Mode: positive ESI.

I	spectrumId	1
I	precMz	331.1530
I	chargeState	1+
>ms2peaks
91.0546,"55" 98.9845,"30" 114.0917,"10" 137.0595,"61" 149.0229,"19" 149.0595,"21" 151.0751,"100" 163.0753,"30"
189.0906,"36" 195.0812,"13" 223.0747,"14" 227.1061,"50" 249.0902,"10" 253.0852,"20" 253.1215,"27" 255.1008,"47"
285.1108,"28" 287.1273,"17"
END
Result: Ion C19H23O5+, likely [M+H]+ of C19H22O5; structure open. Elutes at 480 s.
Fragment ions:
- 91.0546: C7H7+
- 137.0595: C8H9O2+
- 149.0229: C8H5O3+
- 149.0595: C9H9O2+
- 151.0751: C9H11O2+
- 163.0753: C10H11O2+
- 189.0906: C12H13O2+
- 195.0812: C14H11O+
- 227.1061: C15H15O2+
- 249.0902: C17H13O2+ (loss of C2H10O3)
- 253.0852: C16H13O3+ (loss of C3H10O2)
- 253.1215: C17H17O2+ (loss of C2H6O3)
- 255.1008: C16H15O3+ (loss of C3H8O2)
- 285.1108: C17H17O4+ (loss of C2H6O)
- 287.1273: C17H19O4+ (loss of C2H4O)

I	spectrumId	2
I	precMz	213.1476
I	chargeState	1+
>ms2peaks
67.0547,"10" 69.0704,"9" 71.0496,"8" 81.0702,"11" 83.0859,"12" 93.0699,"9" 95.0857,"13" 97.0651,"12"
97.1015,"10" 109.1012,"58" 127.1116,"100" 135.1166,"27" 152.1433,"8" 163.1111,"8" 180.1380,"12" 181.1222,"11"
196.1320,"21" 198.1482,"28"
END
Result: Composition C12H21O3+; not identified further. Elutes at 482 s.
Fragment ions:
- 67.0547: C5H7+
- 69.0704: C5H9+
- 71.0496: C4H7O+
- 81.0702: C6H9+
- 83.0859: C6H11+
- 93.0699: C7H9+
- 95.0857: C7H11+
- 97.0651: C6H9O+
- 97.1015: C7H13+
- 109.1012: C8H13+
- 127.1116: C8H15O+ (loss of C4H6O2)
- 135.1166: C10H15+ (loss of C2H6O3)
- 163.1111: C11H15O+ (loss of CH6O2)
- 181.1222: C11H17O2+ (loss of CH4O)

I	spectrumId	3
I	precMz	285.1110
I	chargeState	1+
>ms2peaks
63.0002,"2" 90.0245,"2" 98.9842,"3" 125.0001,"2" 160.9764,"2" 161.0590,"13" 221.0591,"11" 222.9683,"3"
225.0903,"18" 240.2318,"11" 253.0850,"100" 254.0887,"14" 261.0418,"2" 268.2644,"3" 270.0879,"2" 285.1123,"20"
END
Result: Composition C17H17O4+; not identified further. Elutes at 482 s.
Fragment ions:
- 161.0590: C10H9O2+
- 221.0591: C15H9O2+ (loss of C2H8O2)
- 225.0903: C15H13O2+ (loss of C2H4O2)
- 253.0850: C16H13O3+ (loss of CH4O)
- 285.1123: precursor

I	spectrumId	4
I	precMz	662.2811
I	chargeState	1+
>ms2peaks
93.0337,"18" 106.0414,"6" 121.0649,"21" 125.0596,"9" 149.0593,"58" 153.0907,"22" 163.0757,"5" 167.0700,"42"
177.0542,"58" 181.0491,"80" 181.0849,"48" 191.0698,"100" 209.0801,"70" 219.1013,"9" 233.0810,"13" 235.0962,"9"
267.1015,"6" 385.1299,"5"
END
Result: Ion C33H44NO13+, likely [M+NH4]+ of C33H40O13; structure open. Elutes at 485 s.
Fragment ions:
- 93.0337: C6H5O+
- 121.0649: C8H9O+
- 125.0596: C7H9O2+
- 149.0593: C9H9O2+
- 153.0907: C9H13O2+
- 163.0757: C10H11O2+
- 167.0700: C9H11O3+
- 177.0542: C10H9O3+
- 181.0491: C9H9O4+
- 181.0849: C10H13O3+
- 191.0698: C11H11O3+
- 209.0801: C11H13O4+
- 219.1013: C13H15O3+
- 233.0810: C13H13O4+
- 235.0962: C13H15O4+
- 267.1015: C17H15O3+
- 385.1299: C21H21O7+

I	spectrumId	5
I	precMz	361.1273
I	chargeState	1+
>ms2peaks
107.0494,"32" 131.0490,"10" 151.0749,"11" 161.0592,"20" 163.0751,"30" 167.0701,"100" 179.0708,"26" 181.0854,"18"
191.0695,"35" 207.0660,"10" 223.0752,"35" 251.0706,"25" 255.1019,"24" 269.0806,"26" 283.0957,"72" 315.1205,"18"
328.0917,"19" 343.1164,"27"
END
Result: Ion C19H21O7+, likely [M+H]+ of C19H20O7; structure open. Elutes at 486 s.
Fragment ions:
- 107.0494: C7H7O+
- 131.0490: C9H7O+
- 151.0749: C9H11O2+
- 161.0592: C10H9O2+
- 163.0751: C10H11O2+
- 167.0701: C9H11O3+
- 179.0708: C10H11O3+
- 181.0854: C10H13O3+
- 191.0695: C11H11O3+
- 207.0660: C11H11O4+
- 223.0752: C15H11O2+
- 251.0706: C16H11O3+
- 255.1019: C16H15O3+
- 269.0806: C16H13O4+ (loss of C3H8O3)
- 283.0957: C17H15O4+ (loss of C2H6O3)
- 315.1205: C18H19O5+ (loss of CH2O2)
- 343.1164: C19H19O6+ (loss of H2O)

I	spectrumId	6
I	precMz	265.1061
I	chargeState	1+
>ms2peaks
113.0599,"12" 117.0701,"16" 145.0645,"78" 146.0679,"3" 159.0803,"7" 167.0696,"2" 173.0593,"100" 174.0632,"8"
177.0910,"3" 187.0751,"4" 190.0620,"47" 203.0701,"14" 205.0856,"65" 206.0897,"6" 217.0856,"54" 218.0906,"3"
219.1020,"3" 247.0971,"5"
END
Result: Composition C14H17O5+; not identified further. Elutes at 487 s.
Fragment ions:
- 113.0599: C6H9O2+
- 117.0701: C9H9+
- 145.0645: C10H9O+
- 159.0803: C11H11O+
- 173.0593: C11H9O2+ (loss of C3H8O3)
- 187.0751: C12H11O2+ (loss of C2H6O3)
- 190.0620: C11H10O3+•
- 203.0701: C12H11O3+ (loss of C2H6O2)
- 205.0856: C12H13O3+ (loss of C2H4O2)
- 217.0856: C13H13O3+ (loss of CH4O2)
- 247.0971: C14H15O4+ (loss of H2O)

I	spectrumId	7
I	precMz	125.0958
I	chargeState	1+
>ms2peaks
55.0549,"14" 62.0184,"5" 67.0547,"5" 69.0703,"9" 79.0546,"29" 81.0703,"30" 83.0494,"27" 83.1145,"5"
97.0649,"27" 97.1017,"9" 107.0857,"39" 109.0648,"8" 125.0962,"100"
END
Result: Composition C8H13O+; not identified further. Elutes at 488 s.
Fragment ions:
- 55.0549: C4H7+ (loss of C4H6O)
- 67.0547: C5H7+ (loss of C3H6O)
- 69.0703: C5H9+ (loss of C3H4O)
- 79.0546: C6H7+ (loss of C2H6O)
- 81.0703: C6H9+ (loss of C2H4O)
- 83.0494: C5H7O+ (loss of C3H6)
- 97.0649: C6H9O+ (loss of C2H4)
- 97.1017: C7H13+ (loss of CO)
- 107.0857: C8H11+ (loss of H2O)
- 109.0648: C7H9O+ (loss of CH4)
- 125.0962: precursor

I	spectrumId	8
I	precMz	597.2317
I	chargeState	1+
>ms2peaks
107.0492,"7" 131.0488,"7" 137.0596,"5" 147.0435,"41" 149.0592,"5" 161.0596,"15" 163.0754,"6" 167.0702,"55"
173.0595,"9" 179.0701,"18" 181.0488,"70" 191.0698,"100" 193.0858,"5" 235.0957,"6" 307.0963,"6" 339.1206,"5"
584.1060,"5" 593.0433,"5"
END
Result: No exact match. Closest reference: HDPP-syringaresinol, COc1cc(C(=O)C(CO)Oc2c(OC)cc(C3OCC4C(c5cc(OC)c(O)c(OC)c5)OCC34)cc2OC)cc(OC)c1O ([M+H]+ 643.2385), shifted by -46.0055 (-CH2O2). That gives C32H36O11 ([M+H]+). The scaffold is a hypothesis. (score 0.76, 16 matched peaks). Elutes at 488 s.
Fragment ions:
- 107.0492: C7H7O+
- 131.0488: C9H7O+
- 137.0596: C8H9O2+
- 149.0592: C9H9O2+
- 161.0596: C10H9O2+
- 163.0754: C10H11O2+
- 167.0702: C9H11O3+
- 173.0595: C11H9O2+
- 179.0701: C10H11O3+
- 181.0488: C9H9O4+
- 191.0698: C11H11O3+
- 193.0858: C11H13O3+
- 235.0957: C13H15O4+
- 339.1206: C20H19O5+

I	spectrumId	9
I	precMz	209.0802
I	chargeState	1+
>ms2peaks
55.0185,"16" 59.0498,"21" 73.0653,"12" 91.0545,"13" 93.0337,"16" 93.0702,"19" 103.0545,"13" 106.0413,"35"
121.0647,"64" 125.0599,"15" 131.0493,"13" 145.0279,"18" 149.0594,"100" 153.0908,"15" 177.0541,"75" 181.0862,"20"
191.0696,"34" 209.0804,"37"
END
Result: Composition C11H13O4+; not identified further. Elutes at 491 s.
Fragment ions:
- 55.0185: C3H3O+
- 59.0498: C3H7O+
- 73.0653: C4H9O+
- 91.0545: C7H7+
- 93.0337: C6H5O+
- 93.0702: C7H9+
- 103.0545: C8H7+
- 106.0413: C7H6O+•
- 121.0647: C8H9O+ (loss of C3H4O3)
- 125.0599: C7H9O2+ (loss of C4H4O2)
- 131.0493: C9H7O+ (loss of C2H6O3)
- 145.0279: C9H5O2+ (loss of C2H8O2)
- 149.0594: C9H9O2+ (loss of C2H4O2)
- 153.0908: C9H13O2+ (loss of C2O2)
- 177.0541: C10H9O3+ (loss of CH4O)
- 181.0862: C10H13O3+ (loss of CO)
- 191.0696: C11H11O3+ (loss of H2O)
- 209.0804: precursor

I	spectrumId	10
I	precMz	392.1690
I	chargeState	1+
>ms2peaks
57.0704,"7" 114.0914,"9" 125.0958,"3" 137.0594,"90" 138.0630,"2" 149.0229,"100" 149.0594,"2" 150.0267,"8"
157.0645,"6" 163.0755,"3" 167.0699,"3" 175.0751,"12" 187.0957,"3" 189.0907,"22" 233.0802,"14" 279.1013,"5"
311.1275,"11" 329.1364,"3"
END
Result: [M+NH4]+ of C20H22O7: Nortrachelogenin, COc1cc(CC2COC(=O)C2(O)Cc2ccc(O)c(OC)c2)ccc1O, or an isomer much like it. Class: Furanoid lignans. Elutes at 493 s.
Fragment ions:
- 57.0704: C4H9+
- 137.0594: C8H9O2+
- 149.0229: C8H5O3+
- 157.0645: C11H9O+
- 175.0751: C11H11O2+
- 189.0907: C12H13O2+
- 233.0802: C13H13O4+
- 279.1013: C18H15O3+
- 311.1275: C19H19O4+ (loss of CH7NO3)
Structure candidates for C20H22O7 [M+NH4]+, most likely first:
- Nortrachelogenin, COc1cc(CC2COC(=O)C2(O)Cc2ccc(O)c(OC)c2)ccc1O (0.12)
- Hydroxymatairesinol, COc1cc(CC2C(=O)OCC2C(O)c2ccc(O)c(OC)c2)ccc1O (0.05)
- COc1ccc(CC2COC(=O)C2(O)Cc2ccc(O)c(OC)c2)cc1O (in silico) (0.04)
- not listed (0.79)

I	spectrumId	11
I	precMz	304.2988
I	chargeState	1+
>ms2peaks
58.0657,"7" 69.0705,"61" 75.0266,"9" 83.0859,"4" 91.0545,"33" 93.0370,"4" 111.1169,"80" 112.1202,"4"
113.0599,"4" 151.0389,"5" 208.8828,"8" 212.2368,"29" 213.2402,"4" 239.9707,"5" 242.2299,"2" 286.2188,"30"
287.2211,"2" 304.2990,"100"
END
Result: [M]+ of C21H38N: Benzododecinium, CCCCCCCCCCCC[N+](C)(C)Cc1ccccc1, or an isomer much like it. Class: Benzene and substituted derivatives. Elutes at 494 s.
Fragment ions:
- 58.0657: C3H8N+
- 69.0705: C5H9+
- 83.0859: C6H11+
- 91.0545: C7H7+
- 111.1169: C8H15+
- 212.2368: C14H30N+ (loss of C7H8)
- 304.2990: precursor
Structure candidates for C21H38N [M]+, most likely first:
- Benzododecinium, CCCCCCCCCCCC[N+](C)(C)Cc1ccccc1 (0.92)
- not listed (0.08)

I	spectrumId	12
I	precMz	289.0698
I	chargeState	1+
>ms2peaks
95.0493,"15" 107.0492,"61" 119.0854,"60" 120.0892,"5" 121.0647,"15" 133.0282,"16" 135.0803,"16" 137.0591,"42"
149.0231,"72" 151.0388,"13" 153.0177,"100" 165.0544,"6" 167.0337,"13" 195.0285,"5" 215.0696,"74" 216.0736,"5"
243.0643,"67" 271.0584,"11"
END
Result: [M+H]+ of C15H12O6. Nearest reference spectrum Dihydrokaempferol, OC1C(=O)c2c(O)cc(O)cc2OC1c1ccc(O)cc1; the fit is partial, so an isomer is as likely. (Phenylpropanoids and polyketides > Flavonoids). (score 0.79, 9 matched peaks). Elutes at 495 s.
Fragment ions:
- 107.0492: C7H7O+
- 149.0231: C8H5O3+
- 153.0177: C7H5O4+
- 167.0337: C8H7O4+
- 195.0285: C9H7O5+ (loss of C6H6O)
- 215.0696: C13H11O3+ (loss of C2H2O3)
- 243.0643: C14H11O4+ (loss of CH2O2)
- 271.0584: C15H11O5+ (loss of H2O)

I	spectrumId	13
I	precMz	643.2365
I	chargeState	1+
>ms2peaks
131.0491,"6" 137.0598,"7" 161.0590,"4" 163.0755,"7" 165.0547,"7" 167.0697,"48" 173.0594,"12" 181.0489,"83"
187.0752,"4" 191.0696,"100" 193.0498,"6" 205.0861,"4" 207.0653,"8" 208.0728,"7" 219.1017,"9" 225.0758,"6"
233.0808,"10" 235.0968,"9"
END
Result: Putatively HDPP-syringaresinol (C33H38O13, [M+H]+): COc1cc(C(=O)C(CO)Oc2c(OC)cc(C3OCC4C(c5cc(OC)c(O)c(OC)c5)OCC34)cc2OC)cc(OC)c1O. Elutes at 495 s.
Fragment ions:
- 131.0491: C9H7O+
- 137.0598: C8H9O2+
- 161.0590: C10H9O2+
- 163.0755: C10H11O2+
- 165.0547: C9H9O3+
- 167.0697: C9H11O3+
- 173.0594: C11H9O2+
- 181.0489: C9H9O4+ from *C(=O)c1cc(OC)c(O)c(OC)c1
- 187.0752: C12H11O2+
- 191.0696: C11H11O3+
- 205.0861: C12H13O3+
- 207.0653: C11H11O4+
- 219.1017: C13H15O3+
- 225.0758: C11H13O5+ from *C(CO)C(=O)c1cc(OC)c(O)c(OC)c1
- 233.0808: C13H13O4+
- 235.0968: C13H15O4+

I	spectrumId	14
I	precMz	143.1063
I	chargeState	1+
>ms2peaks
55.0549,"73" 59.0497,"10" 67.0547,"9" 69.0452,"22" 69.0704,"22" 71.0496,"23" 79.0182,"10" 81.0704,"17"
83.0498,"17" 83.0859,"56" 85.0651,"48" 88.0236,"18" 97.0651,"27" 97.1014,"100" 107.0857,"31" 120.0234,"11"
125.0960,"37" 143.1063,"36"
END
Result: Ion C8H15O2+, likely [M+H]+ of C8H14O2; structure open. Elutes at 495 s.
Fragment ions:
- 55.0549: C4H7+ (loss of C4H8O2)
- 59.0497: C3H7O+ (loss of C5H8O)
- 67.0547: C5H7+ (loss of C3H8O2)
- 69.0704: C5H9+ (loss of C3H6O2)
- 71.0496: C4H7O+ (loss of C4H8O)
- 81.0704: C6H9+ (loss of C2H6O2)
- 83.0498: C5H7O+ (loss of C3H8O)
- 83.0859: C6H11+ (loss of C2H4O2)
- 85.0651: C5H9O+ (loss of C3H6O)
- 97.0651: C6H9O+ (loss of C2H6O)
- 97.1014: C7H13+ (loss of CH2O2)
- 107.0857: C8H11+ (loss of 2 H2O)
- 125.0960: C8H13O+ (loss of H2O)
- 143.1063: precursor

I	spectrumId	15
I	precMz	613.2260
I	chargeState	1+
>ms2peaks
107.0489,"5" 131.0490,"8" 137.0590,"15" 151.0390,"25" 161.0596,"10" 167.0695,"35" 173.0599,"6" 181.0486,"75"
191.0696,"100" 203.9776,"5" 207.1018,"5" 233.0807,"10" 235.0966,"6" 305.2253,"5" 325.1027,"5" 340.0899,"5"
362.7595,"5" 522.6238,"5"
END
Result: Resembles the [M+H]+ spectrum of HDPP-syringaresinol (COc1cc(C(=O)C(CO)Oc2c(OC)cc(C3OCC4C(c5cc(OC)c(O)c(OC)c5)OCC34)cc2OC)cc(OC)c1O, m/z 643.2385); the precursor differs by -CH2O. So [M+H]+ of C32H36O12. The link is tentative. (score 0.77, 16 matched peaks). Elutes at 496 s.
Fragment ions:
- 107.0489: C7H7O+
- 131.0490: C9H7O+
- 137.0590: C8H9O2+
- 151.0390: C8H7O3+
- 161.0596: C10H9O2+
- 167.0695: C9H11O3+
- 173.0599: C11H9O2+
- 181.0486: C9H9O4+
- 191.0696: C11H11O3+
- 233.0807: C13H13O4+
- 235.0966: C13H15O4+

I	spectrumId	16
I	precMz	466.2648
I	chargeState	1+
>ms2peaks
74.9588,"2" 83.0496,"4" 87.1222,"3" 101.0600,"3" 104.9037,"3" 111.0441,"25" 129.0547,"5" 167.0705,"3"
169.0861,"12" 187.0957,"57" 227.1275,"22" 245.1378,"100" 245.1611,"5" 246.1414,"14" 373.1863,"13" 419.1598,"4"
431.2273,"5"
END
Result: Ion C21H40NO10+, likely [M+NH4]+ of C21H36O10; structure open. Elutes at 497 s.
Fragment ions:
- 111.0441: C6H7O2+
- 129.0547: C6H9O3+
- 169.0861: C9H13O3+
- 187.0957: C9H15O4+
- 227.1275: C12H19O4+
- 245.1378: C12H21O5+
- 373.1863: C18H29O8+ (loss of C3H11NO2)
- 431.2273: C21H35O9+ (loss of H2O + NH3)
Structure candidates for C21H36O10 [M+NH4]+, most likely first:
- CC(O)COC(=O)CCCCC(=O)OCC(C)OC(=O)CCCCC(=O)OCC(C)O (in silico) (0.06)
- CC(COC(=O)CCCCC(=O)O)OCC(C)OCC(C)OC(=O)CCCCC(=O)O (0.04)
- not listed (0.90)

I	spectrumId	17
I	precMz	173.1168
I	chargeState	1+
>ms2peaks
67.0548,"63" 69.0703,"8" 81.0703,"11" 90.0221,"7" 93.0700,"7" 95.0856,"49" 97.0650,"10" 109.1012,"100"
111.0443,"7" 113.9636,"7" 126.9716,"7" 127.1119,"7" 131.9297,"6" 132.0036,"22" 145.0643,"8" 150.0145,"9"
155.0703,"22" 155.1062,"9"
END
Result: Composition C9H17O3+; not identified further. Elutes at 499 s.
Fragment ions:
- 67.0548: C5H7+
- 69.0703: C5H9+
- 81.0703: C6H9+ (loss of C3H8O3)
- 93.0700: C7H9+ (loss of C2H8O3)
- 95.0856: C7H11+ (loss of C2H6O3)
- 97.0650: C6H9O+ (loss of C3H8O2)
- 109.1012: C8H13+ (loss of CH2O2 + H2O)
- 111.0443: C6H7O2+ (loss of C3H10O)
- 127.1119: C8H15O+ (loss of CH2O2)
- 155.1062: C9H15O2+ (loss of H2O)

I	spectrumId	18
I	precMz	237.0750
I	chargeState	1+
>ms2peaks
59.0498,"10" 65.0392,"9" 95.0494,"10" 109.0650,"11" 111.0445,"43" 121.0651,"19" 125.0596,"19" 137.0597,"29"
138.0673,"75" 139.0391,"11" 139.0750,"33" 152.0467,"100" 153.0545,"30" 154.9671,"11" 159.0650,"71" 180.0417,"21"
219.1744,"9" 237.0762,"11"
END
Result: Composition C12H13O5+; not identified further. Elutes at 502 s.
Fragment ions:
- 59.0498: C3H7O+
- 65.0392: C5H5+
- 95.0494: C6H7O+
- 109.0650: C7H9O+
- 111.0445: C6H7O2+
- 121.0651: C8H9O+
- 125.0596: C7H9O2+
- 137.0597: C8H9O2+
- 138.0673: C8H10O2+•
- 139.0391: C7H7O3+ (loss of C5H6O2)
- 139.0750: C8H11O2+ (loss of C4H2O3)
- 152.0467: C8H8O3+•
- 153.0545: C8H9O3+ (loss of C4H4O2)
- 180.0417: C9H8O4+•
- 237.0762: precursor

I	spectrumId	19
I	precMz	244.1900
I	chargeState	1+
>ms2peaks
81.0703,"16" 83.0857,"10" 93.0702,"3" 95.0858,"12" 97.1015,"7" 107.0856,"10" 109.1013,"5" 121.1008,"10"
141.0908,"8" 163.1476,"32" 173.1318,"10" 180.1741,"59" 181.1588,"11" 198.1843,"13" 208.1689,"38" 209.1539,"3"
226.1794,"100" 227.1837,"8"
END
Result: Ion C13H26NO3+, likely [M+H]+ of C13H25NO3; structure open. Class: Fatty Acyls. Elutes at 502 s.
Fragment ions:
- 81.0703: C6H9+
- 83.0857: C6H11+
- 95.0858: C7H11+
- 97.1015: C7H13+
- 107.0856: C8H11+
- 109.1013: C8H13+
- 121.1008: C9H13+
- 141.0908: C8H13O2+
- 163.1476: C12H19+ (loss of CH7NO3)
- 173.1318: C13H17+ (loss of H9NO3)
- 180.1741: C12H22N+ (loss of CH2O2 + H2O)
- 181.1588: C12H21O+ (loss of CH5NO2)
- 198.1843: C12H24NO+ (loss of CH2O2)
- 208.1689: C13H22NO+ (loss of 2 H2O)
- 226.1794: C13H24NO2+ (loss of H2O)
Structure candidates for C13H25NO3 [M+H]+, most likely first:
- 13-amino-13-oxotridecanoic acid, NC(=O)CCCCCCCCCCCC(=O)O (in silico) (0.21)
- not listed (0.79)

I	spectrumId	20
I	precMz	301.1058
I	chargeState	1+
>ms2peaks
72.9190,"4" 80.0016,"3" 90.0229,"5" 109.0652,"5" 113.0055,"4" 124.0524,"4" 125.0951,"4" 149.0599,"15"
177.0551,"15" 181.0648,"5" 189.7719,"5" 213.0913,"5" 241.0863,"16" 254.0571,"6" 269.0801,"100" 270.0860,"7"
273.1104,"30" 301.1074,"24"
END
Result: Composition C17H17O5+; not identified further. Elutes at 508 s.
Fragment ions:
- 109.0652: C7H9O+
- 149.0599: C9H9O2+
- 177.0551: C10H9O3+
- 181.0648: C13H9O+
- 213.0913: C14H13O2+ (loss of C3H4O3)
- 241.0863: C15H13O3+ (loss of C2H4O2)
- 269.0801: C16H13O4+ (loss of CH4O)
- 273.1104: C16H17O4+ (loss of CO)
- 301.1074: precursor

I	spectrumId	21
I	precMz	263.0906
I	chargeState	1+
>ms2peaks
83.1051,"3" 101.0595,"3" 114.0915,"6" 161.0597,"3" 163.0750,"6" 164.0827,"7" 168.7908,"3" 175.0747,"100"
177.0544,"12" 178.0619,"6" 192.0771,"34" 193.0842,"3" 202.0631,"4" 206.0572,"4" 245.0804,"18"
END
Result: Ion C14H15O5+, likely [M+H]+ of C14H14O5; structure open. Elutes at 508 s.
Fragment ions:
- 163.0750: C10H11O2+
- 175.0747: C11H11O2+ (loss of C3H4O3)
- 177.0544: C10H9O3+ (loss of C4H6O2)
- 192.0771: C11H12O3+•
- 245.0804: C14H13O4+ (loss of H2O)
Structure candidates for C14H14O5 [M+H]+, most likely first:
- 6,8-dimethoxy-3-(2-oxopropyl)isochromen-1-one, COc1cc(OC)c2c(=O)oc(CC(C)=O)cc2c1 (0.36)
- 1-acetyl-1-hydroxy-6,8-dimethoxynaphthalen-2-one, COc1cc2c(c(OC)c1)C(O)(C(C)=O)C(=O)C=C2 (0.06)
- not listed (0.58)

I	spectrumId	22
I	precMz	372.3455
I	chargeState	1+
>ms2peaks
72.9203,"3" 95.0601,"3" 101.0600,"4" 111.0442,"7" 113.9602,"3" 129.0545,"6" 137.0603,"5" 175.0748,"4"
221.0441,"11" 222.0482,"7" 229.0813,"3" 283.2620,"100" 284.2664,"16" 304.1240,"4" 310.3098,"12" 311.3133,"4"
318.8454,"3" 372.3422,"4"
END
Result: Composition C22H46NO3+; not identified further. Elutes at 509 s.
Fragment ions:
- 101.0600: C5H9O2+
- 111.0442: C6H7O2+
- 129.0545: C6H9O3+
- 283.2620: C18H35O2+ (loss of C4H11NO)
- 310.3098: C20H40NO+ (loss of C2H6O2)
Structure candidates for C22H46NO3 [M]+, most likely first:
- 2-hexadecanoyloxyethyl-(2-hydroxyethyl)-dimethylazanium, CCCCCCCCCCCCCCCC(=O)OCC[N+](C)(C)CCO (0.30)
- not listed (0.70)

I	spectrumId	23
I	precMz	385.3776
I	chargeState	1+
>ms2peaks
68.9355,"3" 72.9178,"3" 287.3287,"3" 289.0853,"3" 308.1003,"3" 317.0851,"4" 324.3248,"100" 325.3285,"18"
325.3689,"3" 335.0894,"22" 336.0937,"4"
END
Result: Composition C23H49N2O2+; not identified further. Elutes at 511 s.
Fragment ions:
- 324.3248: C21H42NO+ (loss of C2H7NO)

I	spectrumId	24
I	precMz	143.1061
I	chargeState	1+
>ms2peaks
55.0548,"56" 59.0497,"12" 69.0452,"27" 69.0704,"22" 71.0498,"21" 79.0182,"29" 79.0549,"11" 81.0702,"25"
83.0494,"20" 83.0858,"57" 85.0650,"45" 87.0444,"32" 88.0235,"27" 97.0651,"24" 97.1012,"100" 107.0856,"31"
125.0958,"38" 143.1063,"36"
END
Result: Ion C8H15O2+, likely [M+H]+ of C8H14O2; structure open. Elutes at 517 s.
Fragment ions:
- 55.0548: C4H7+ (loss of C4H8O2)
- 59.0497: C3H7O+ (loss of C5H8O)
- 69.0704: C5H9+ (loss of C3H6O2)
- 71.0498: C4H7O+ (loss of C4H8O)
- 79.0549: C6H7+ (loss of C2H8O2)
- 81.0702: C6H9+ (loss of C2H6O2)
- 83.0494: C5H7O+ (loss of C3H8O)
- 83.0858: C6H11+ (loss of C2H4O2)
- 85.0650: C5H9O+ (loss of C3H6O)
- 87.0444: C4H7O2+ (loss of C4H8)
- 97.0651: C6H9O+ (loss of C2H6O)
- 97.1012: C7H13+ (loss of CH2O2)
- 107.0856: C8H11+ (loss of 2 H2O)
- 125.0958: C8H13O+ (loss of H2O)
- 143.1063: precursor

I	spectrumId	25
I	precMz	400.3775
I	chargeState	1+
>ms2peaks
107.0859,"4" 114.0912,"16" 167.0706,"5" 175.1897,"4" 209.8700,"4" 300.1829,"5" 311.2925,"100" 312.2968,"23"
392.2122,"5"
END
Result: Composition C24H50NO3+; not identified further. Elutes at 519 s.
Fragment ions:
- 114.0912: C6H12NO+
- 311.2925: C20H39O2+ (loss of C4H11NO)
Structure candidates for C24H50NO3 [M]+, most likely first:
- 2-hydroxyethyl-dimethyl-(2-octadecanoyloxyethyl)azanium, CCCCCCCCCCCCCCCCCC(=O)OCC[N+](C)(C)CCO (0.12)
- not listed (0.88)

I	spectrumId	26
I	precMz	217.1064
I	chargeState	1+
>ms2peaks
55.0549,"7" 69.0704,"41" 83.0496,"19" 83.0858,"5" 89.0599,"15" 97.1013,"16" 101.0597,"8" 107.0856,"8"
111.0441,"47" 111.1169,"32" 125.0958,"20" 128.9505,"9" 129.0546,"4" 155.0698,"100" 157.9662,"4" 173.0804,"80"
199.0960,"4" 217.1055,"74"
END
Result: Composition C10H17O5+; not identified further. Elutes at 523 s.
Fragment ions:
- 55.0549: C4H7+
- 69.0704: C5H9+
- 83.0496: C5H7O+
- 83.0858: C6H11+
- 89.0599: C4H9O2+
- 97.1013: C7H13+
- 101.0597: C5H9O2+
- 107.0856: C8H11+
- 111.0441: C6H7O2+
- 111.1169: C8H15+
- 125.0958: C8H13O+ (loss of C2H4O4)
- 129.0546: C6H9O3+ (loss of C4H8O2)
- 155.0698: C8H11O3+ (loss of C2H6O2)
- 173.0804: C8H13O4+ (loss of C2H4O)
- 199.0960: C10H15O4+ (loss of H2O)
- 217.1055: precursor

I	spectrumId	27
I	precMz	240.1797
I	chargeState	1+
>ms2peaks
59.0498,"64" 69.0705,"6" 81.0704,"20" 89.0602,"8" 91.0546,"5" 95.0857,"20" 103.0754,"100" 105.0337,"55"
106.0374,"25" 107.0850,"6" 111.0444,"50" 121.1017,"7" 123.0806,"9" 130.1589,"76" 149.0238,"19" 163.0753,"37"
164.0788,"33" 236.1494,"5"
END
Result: Composition C10H26NO5+; not identified further. Class: Organooxygen compounds. Elutes at 524 s.
Fragment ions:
- 59.0498: C3H7O+
- 69.0705: C5H9+
- 81.0704: C6H9+
- 89.0602: C4H9O2+
- 91.0546: C7H7+
- 95.0857: C7H11+
- 103.0754: C5H11O2+
- 107.0850: C8H11+
- 111.0444: C6H7O2+
- 121.1017: C9H13+
- 123.0806: C8H11O+

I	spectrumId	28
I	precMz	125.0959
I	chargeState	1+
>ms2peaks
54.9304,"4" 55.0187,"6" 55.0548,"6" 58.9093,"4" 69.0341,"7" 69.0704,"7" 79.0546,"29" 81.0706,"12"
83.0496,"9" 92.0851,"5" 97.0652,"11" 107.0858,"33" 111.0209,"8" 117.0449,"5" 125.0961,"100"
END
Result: Composition C8H13O+; not identified further. Elutes at 526 s.
Fragment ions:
- 55.0187: C3H3O+ (loss of C5H10)
- 55.0548: C4H7+ (loss of C4H6O)
- 69.0341: C4H5O+ (loss of C4H8)
- 69.0704: C5H9+ (loss of C3H4O)
- 79.0546: C6H7+ (loss of C2H6O)
- 81.0706: C6H9+ (loss of C2H4O)
- 83.0496: C5H7O+ (loss of C3H6)
- 97.0652: C6H9O+ (loss of C2H4)
- 107.0858: C8H11+ (loss of H2O)
- 125.0961: precursor

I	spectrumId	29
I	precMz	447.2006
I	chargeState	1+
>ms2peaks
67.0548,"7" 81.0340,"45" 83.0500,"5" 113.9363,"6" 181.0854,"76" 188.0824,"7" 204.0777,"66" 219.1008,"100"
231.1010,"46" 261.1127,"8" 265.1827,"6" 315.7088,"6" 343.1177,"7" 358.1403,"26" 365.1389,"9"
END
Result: Formula C24H30O8, ion [M+H]+. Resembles epiyangambin (COc1cc(C2OCC3C(c4cc(OC)c(OC)c(OC)c4)OCC23)cc(OC)c1OC) but not peak for peak; possibly an isomer. Compound class: Lignans, neolignans and related compounds > Furanoid lignans. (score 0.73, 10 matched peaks). Elutes at 527 s.
Fragment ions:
- 81.0340: C5H5O+
- 181.0854: C10H13O3+
- 204.0777: C12H12O3+•
- 219.1008: C13H15O3+
- 231.1010: C14H15O3+
- 261.1127: C15H17O4+
- 343.1177: C19H19O6+
- 358.1403: C20H22O6+•
- 365.1389: C22H21O5+ (loss of C2H10O3)

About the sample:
Organisms in the study include: Bacteria, Fungi
MS platform: Q Exactive Plus
Material: building material coupon swab
Setting: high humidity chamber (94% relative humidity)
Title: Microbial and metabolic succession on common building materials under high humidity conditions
Keywords: metabolomics, built environment
